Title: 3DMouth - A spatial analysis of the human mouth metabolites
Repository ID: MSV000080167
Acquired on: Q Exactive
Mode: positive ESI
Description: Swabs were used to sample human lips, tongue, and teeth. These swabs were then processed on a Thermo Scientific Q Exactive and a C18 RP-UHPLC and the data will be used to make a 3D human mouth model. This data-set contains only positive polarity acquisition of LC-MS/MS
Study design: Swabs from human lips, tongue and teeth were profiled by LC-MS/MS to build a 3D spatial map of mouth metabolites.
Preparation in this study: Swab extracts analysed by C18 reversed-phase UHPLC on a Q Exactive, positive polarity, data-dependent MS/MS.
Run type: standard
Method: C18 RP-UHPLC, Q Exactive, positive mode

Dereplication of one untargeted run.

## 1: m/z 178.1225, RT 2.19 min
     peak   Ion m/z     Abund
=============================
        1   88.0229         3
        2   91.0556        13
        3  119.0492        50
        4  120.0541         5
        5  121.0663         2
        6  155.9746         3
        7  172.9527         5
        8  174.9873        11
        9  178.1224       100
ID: The ion is C11H16NO+.
Assigned peaks: 91.0556: C7H7+; 119.0492: C8H7O+; 121.0663: C8H9O+; 178.1224: C11H16NO+ precursor

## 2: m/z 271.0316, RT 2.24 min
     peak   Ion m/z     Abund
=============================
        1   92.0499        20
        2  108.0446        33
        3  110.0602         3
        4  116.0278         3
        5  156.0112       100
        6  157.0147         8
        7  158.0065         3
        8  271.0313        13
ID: [M+H]+, C9H10N4O2S2, Cc1nnc(NS(=O)(=O)c2ccc(N)cc2)s1, sulfamethizole [level 2]. Compound class: Benzene and substituted derivatives.
Assigned peaks: 92.0499: C6H6N+ from *c1ccc(N)cc1; 108.0446: C6H6NO+; 116.0278: C3H6N3S+; 156.0112: C6H6NO2S+ from *S(=O)(=O)c1ccc(N)cc1; 271.0313: C9H11N4O2S2+ precursor

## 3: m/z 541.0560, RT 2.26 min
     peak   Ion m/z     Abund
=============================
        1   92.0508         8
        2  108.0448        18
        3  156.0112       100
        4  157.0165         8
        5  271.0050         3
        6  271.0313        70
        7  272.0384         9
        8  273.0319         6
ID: Unassigned.

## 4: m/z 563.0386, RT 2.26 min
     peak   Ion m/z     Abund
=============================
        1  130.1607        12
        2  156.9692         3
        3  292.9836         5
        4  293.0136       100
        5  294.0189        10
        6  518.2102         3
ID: No confident match or formula.

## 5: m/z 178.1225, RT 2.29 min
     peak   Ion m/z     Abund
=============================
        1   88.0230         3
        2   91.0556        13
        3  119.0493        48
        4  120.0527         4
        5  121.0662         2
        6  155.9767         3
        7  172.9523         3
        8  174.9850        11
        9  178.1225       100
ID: The ion is C11H16NO+.
Assigned peaks: 91.0556: C7H7+; 119.0493: C8H7O+; 178.1225: C11H16NO+ precursor

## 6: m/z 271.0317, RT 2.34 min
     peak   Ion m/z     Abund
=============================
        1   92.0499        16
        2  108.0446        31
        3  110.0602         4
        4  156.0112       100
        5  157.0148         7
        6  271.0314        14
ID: Level 2: sulfamethizole | C9H10N4O2S2 | [M+H]+ | Cc1nnc(NS(=O)(=O)c2ccc(N)cc2)s1. Class: Benzenoids > Benzene and substituted derivatives.
Assigned peaks: 92.0499: C6H6N+ from *c1ccc(N)cc1; 108.0446: C6H6NO+; 156.0112: C6H6NO2S+ from *S(=O)(=O)c1ccc(N)cc1; 271.0314: C9H11N4O2S2+ precursor

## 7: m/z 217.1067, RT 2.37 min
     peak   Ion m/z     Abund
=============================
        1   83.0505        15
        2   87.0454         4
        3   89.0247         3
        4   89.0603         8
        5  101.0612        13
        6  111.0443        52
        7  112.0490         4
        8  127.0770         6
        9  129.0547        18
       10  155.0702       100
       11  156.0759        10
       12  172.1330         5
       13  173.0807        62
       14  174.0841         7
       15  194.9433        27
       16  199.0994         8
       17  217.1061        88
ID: The ion is C10H17O5+.
Assigned peaks: 83.0505: C5H7O+; 89.0603: C4H9O2+; 101.0612: C5H9O2+; 111.0443: C6H7O2+; 129.0547: C6H9O3+; 155.0702: C8H11O3+; 173.0807: C8H13O4+; 217.1061: C10H17O5+ precursor

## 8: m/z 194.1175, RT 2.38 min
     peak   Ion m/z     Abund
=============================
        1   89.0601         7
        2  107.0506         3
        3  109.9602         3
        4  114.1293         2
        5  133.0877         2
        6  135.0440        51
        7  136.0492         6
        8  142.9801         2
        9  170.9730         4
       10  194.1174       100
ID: The ion is C11H16NO2+.
Assigned peaks: 107.0506: C7H7O+; 135.0440: C8H7O2+; 194.1174: C11H16NO2+ precursor
